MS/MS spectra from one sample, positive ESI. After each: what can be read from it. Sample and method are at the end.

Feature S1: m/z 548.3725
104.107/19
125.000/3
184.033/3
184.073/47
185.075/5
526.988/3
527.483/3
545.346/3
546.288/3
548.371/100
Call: Fragments are those of a lysophosphatidylcholine. Mass fits LPC 20:2, C28H54NO7P, as [M+H]+. Double-bond position and branching are not determined. Retention time: 5.0 min.
Annotated peaks: 104.107 C5H14NO+ | 125.000 C2H6O4P+ | 184.073 C5H15NO4P+ | 548.371 C28H55NO7P+ precursor

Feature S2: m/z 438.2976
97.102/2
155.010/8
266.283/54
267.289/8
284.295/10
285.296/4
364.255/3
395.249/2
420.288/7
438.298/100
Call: C21H45NO6P+; most likely C21H44NO6P as [M+H]+. No structure assigned. Retention time: 4.7 min.
Annotated peaks: 155.010 C3H8O5P+ | 266.283 C18H36N+ (loss of C3H9O6P) | 284.295 C18H38NO+ (loss of C3H7O5P) | 420.288 C21H43NO5P+ (loss of H2O) | 438.298 C21H45NO6P+ precursor

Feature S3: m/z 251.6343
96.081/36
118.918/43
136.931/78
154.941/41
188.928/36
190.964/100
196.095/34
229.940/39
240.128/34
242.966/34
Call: Unassigned. Retention time: 4.9 min.

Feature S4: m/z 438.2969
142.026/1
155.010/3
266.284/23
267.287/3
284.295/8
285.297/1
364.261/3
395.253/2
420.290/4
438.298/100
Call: Tentative: LPE O-16:1 (C21H44NO6P, [M+H]+). Retention time: 4.7 min.
Annotated peaks: 142.026 C2H9NO4P+ | 155.010 C3H8O5P+ | 266.284 C18H36N+ (loss of C3H9O6P) | 284.295 C18H38NO+ (loss of C3H7O5P) | 364.261 C18H39NO4P+ (loss of C3H6O2) | 438.298 C21H45NO6P+ precursor

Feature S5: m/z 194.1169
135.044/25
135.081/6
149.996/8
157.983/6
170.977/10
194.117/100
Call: Ion formula C11H16NO2+; adduct and structure open. Retention time: 4.8 min.
Annotated peaks: 135.044 C8H7O2+ (loss of C3H9N) | 135.081 C9H11O+ (loss of C2H5NO) | 194.117 C11H16NO2+ precursor

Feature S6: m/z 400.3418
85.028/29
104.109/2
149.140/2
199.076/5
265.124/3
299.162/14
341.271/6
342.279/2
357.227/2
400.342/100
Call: Ion formula C23H46NO4+; adduct and structure open. Retention time: 4.9 min.
Annotated peaks: 85.028 C4H5O2+ | 400.342 C23H46NO4+ precursor

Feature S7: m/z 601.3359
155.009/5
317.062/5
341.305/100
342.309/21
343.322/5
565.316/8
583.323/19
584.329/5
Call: Lipid LPI 18:0 (C27H53O12P, [M+H]+); chains and positions are not fixed. Retention time: 5.5 min.
Annotated peaks: 155.009 C3H8O5P+ | 341.305 C21H41O3+ | 343.322 C21H43O3+ | 565.316 C27H50O10P+ (loss of 2 H2O) | 583.323 C27H52O11P+ (loss of H2O)

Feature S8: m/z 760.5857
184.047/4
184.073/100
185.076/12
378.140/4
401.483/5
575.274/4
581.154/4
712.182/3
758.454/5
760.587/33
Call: Level 3: PC 34:1 | C42H82NO8P | [M+H]+. Retention time: 5.6 min.
Annotated peaks: 184.073 C5H15NO4P+ | 760.587 C42H83NO8P+ precursor

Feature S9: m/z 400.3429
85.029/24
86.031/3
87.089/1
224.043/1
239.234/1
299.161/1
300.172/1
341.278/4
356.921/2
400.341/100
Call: Ion formula C23H46NO4+; adduct and structure open. Retention time: 4.9 min.
Annotated peaks: 85.029 C4H5O2+ | 400.341 C23H46NO4+ precursor

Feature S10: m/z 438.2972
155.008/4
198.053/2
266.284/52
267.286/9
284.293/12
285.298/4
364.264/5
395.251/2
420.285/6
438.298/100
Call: Lipid LPE O-16:1 (C21H44NO6P, [M+H]+), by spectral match. Retention time: 4.7 min.
Annotated peaks: 198.053 C5H13NO5P+ | 266.284 C18H36N+ (loss of C3H9O6P) | 284.293 C18H38NO+ (loss of C3H7O5P) | 420.285 C21H43NO5P+ (loss of H2O) | 438.298 C21H45NO6P+ precursor

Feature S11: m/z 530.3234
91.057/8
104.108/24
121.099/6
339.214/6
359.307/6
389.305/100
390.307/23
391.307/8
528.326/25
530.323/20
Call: LPE 22:4, C27H48NO7P, [M+H]+; lysophosphatidylethanolamine by its class-specific fragments. Double-bond position and branching are not determined. Retention time: 4.7 min.
Annotated peaks: 389.305 C25H41O3+ (loss of C2H8NO4P) | 530.323 C27H49NO7P+ precursor

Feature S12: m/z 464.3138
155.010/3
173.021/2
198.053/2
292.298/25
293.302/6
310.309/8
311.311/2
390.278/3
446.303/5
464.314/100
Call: C23H46NO6P, [M+H]+: LPE O-18:2 or an isomer (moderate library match). Retention time: 4.9 min.
Annotated peaks: 155.010 C3H8O5P+ | 173.021 C3H10O6P+ | 292.298 C20H38N+ (loss of C3H9O6P) | 310.309 C20H40NO+ (loss of C3H7O5P) | 390.278 C20H41NO4P+ (loss of C3H6O2) | 446.303 C23H45NO5P+ (loss of H2O) | 464.314 C23H47NO6P+ precursor

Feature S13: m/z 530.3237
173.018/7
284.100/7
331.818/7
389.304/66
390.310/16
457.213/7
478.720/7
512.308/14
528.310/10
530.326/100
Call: LPE 22:4, C27H48NO7P, [M+H]+; lysophosphatidylethanolamine by its class-specific fragments. Retention time: 4.8 min.
Annotated peaks: 389.304 C25H41O3+ (loss of C2H8NO4P) | 530.326 C27H49NO7P+ precursor

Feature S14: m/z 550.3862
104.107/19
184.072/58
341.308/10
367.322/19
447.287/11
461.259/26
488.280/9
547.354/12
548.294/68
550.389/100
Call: Fragments are those of a lysophosphatidylcholine. Mass fits LPC 20:1, C28H56NO7P, as [M+H]+. Retention time: 5.7 min.
Annotated peaks: 104.107 C5H14NO+ | 184.072 C5H15NO4P+ | 447.287 C23H44O6P+ (loss of C5H13NO) | 550.389 C28H57NO7P+ precursor

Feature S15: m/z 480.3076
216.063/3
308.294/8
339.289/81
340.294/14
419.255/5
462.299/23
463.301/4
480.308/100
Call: Lipid: LPE 18:1 (C23H46NO7P, [M+H]+). Retention time: 4.7 min.
Annotated peaks: 308.294 C20H38NO+ (loss of C3H9O6P) | 339.289 C21H39O3+ (loss of C2H8NO4P) | 419.255 C21H40O6P+ (loss of C2H7NO) | 462.299 C23H45NO6P+ (loss of H2O) | 480.308 C23H47NO7P+ precursor

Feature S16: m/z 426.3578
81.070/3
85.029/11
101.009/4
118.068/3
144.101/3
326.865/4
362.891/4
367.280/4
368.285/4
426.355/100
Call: [M+H]+ of CAR 18:1, C25H47NO4 (rule-based lipid annotation). Retention time: 5.2 min.
Annotated peaks: 81.070 C6H9+ | 85.029 C4H5O2+ | 144.101 C7H14NO2+ | 426.355 C25H48NO4+ precursor

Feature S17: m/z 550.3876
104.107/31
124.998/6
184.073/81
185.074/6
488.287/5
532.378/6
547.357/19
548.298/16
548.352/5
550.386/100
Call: Level 3: LPC 20:1 | C28H56NO7P | [M+H]+. Retention time: 5.7 min.
Annotated peaks: 104.107 C5H14NO+ | 184.073 C5H15NO4P+ | 532.378 C28H55NO6P+ (loss of H2O) | 550.386 C28H57NO7P+ precursor

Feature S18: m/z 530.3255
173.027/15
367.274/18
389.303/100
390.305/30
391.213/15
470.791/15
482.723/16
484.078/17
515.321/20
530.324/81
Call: [M+H]+ of LPE 22:4, C27H48NO7P (rule-based lipid annotation). Retention time: 4.9 min.
Annotated peaks: 389.303 C25H41O3+ (loss of C2H8NO4P) | 530.324 C27H49NO7P+ precursor

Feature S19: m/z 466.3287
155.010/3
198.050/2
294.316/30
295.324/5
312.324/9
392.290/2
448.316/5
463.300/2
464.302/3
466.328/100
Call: C23H49NO6P+; most likely C23H48NO6P as [M+H]+. No structure assigned. Retention time: 5.7 min.
Structure candidates for C23H48NO6P [M+H]+, most likely first: CCCCCCCCC=CCCCCCCCCNCCOP(=O)(O)OCC(O)CO (in silico) (0.09) | other (0.91)
Annotated peaks: 155.010 C3H8O5P+ | 294.316 C20H40N+ (loss of C3H9O6P) | 312.324 C20H42NO+ (loss of C3H7O5P) | 392.290 C20H43NO4P+ (loss of C3H6O2) | 448.316 C23H47NO5P+ (loss of H2O) | 466.328 C23H49NO6P+ precursor

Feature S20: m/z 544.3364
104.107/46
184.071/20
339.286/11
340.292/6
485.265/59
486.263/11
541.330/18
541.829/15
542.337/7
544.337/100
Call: C26H52NNaO7P+; most likely C26H52NO7P as [M+Na]+. No structure assigned. Retention time: 4.7 min.
Annotated peaks: 104.107 C5H14NO+ | 339.286 C19H40NaO3+ | 485.265 C23H43NaO7P+ (loss of C3H9N) | 544.337 C26H52NNaO7P+ precursor

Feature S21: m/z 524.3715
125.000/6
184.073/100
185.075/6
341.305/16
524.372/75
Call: Ion formula C26H55NO7P+; adduct and structure open. Class: Glycerophospholipids. Retention time: 5.3 min.
Annotated peaks: 125.000 C2H6O4P+ | 184.073 C5H15NO4P+ | 341.305 C21H41O3+ (loss of C5H14NO4P) | 524.372 C26H55NO7P+ precursor

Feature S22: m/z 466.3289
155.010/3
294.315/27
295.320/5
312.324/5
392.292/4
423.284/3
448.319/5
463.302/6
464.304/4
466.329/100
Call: C23H49NO6P+; most likely C23H48NO6P as [M+H]+. No structure assigned. Retention time: 5.7 min.
Structure candidates for C23H48NO6P [M+H]+, most likely first: CCCCCCCCC=CCCCCCCCCNCCOP(=O)(O)OCC(O)CO (in silico) (0.09) | other (0.91)
Annotated peaks: 155.010 C3H8O5P+ | 294.315 C20H40N+ (loss of C3H9O6P) | 312.324 C20H42NO+ (loss of C3H7O5P) | 392.292 C20H43NO4P+ (loss of C3H6O2) | 423.284 C21H44O6P+ (loss of C2H5N) | 448.319 C23H47NO5P+ (loss of H2O) | 466.329 C23H49NO6P+ precursor

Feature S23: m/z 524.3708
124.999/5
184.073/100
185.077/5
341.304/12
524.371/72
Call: Ion formula C26H55NO7P+; adduct and structure open. Retention time: 5.3 min.
Annotated peaks: 124.999 C2H6O4P+ | 184.073 C5H15NO4P+ | 341.304 C21H41O3+ (loss of C5H14NO4P) | 524.371 C26H55NO7P+ precursor

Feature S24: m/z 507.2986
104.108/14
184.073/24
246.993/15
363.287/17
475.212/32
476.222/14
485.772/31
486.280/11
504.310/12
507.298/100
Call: No confident match or formula. Retention time: 4.7 min.

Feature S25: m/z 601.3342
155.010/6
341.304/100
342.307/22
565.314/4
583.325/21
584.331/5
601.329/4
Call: Lipid LPI 18:0 (C27H53O12P, [M+H]+); chains and positions are not fixed. Retention time: 5.5 min.
Annotated peaks: 155.010 C3H8O5P+ | 341.304 C21H41O3+ | 583.325 C27H52O11P+ (loss of H2O) | 601.329 C27H54O12P+ precursor

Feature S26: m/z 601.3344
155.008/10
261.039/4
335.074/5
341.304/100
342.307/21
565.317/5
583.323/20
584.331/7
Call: Lipid LPI 18:0 (C27H53O12P, [M+H]+); chains and positions are not fixed. Retention time: 5.5 min.
Annotated peaks: 261.039 C13H9O6+ | 335.074 C9H20O11P+ | 341.304 C21H41O3+ | 583.323 C27H52O11P+ (loss of H2O)

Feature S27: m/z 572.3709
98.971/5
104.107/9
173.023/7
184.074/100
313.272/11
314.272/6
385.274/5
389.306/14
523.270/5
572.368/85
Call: [M+H]+ of LPC 22:4, C30H54NO7P (rule-based lipid annotation). Retention time: 4.9 min.
Annotated peaks: 104.107 C5H14NO+ | 184.074 C5H15NO4P+ | 313.272 C19H37O3+ | 572.368 C30H55NO7P+ precursor

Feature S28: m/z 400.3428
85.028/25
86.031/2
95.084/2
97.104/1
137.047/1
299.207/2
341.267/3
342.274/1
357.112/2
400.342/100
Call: Ion formula C23H46NO4+; adduct and structure open. Class: Fatty Acyls. Retention time: 4.9 min.
Annotated peaks: 85.028 C4H5O2+ | 341.267 C20H37O4+ (loss of C3H9N) | 400.342 C23H46NO4+ precursor

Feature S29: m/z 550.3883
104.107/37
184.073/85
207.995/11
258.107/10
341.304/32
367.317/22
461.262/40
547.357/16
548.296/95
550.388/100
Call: LPC 20:1, C28H56NO7P, [M+H]+; lysophosphatidylcholine by its class-specific fragments. Retention time: 5.7 min.
Annotated peaks: 104.107 C5H14NO+ | 184.073 C5H15NO4P+ | 341.304 C21H41O3+ | 550.388 C28H57NO7P+ precursor

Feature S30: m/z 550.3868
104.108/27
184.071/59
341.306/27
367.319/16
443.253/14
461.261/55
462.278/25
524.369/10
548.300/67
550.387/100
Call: Level 3: LPC 20:1 | C28H56NO7P | [M+H]+. Retention time: 5.8 min.
Annotated peaks: 104.108 C5H14NO+ | 184.071 C9H12O4+• | 341.306 C21H41O3+ | 367.319 C23H43O3+ (loss of C5H14NO4P) | 524.369 C26H55NO7P+ (loss of C2H2) | 550.387 C28H57NO7P+ precursor

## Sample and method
Source: Mus musculus
Mass spectrometer: maXis
Project: CalTech murine model autism study
Keywords: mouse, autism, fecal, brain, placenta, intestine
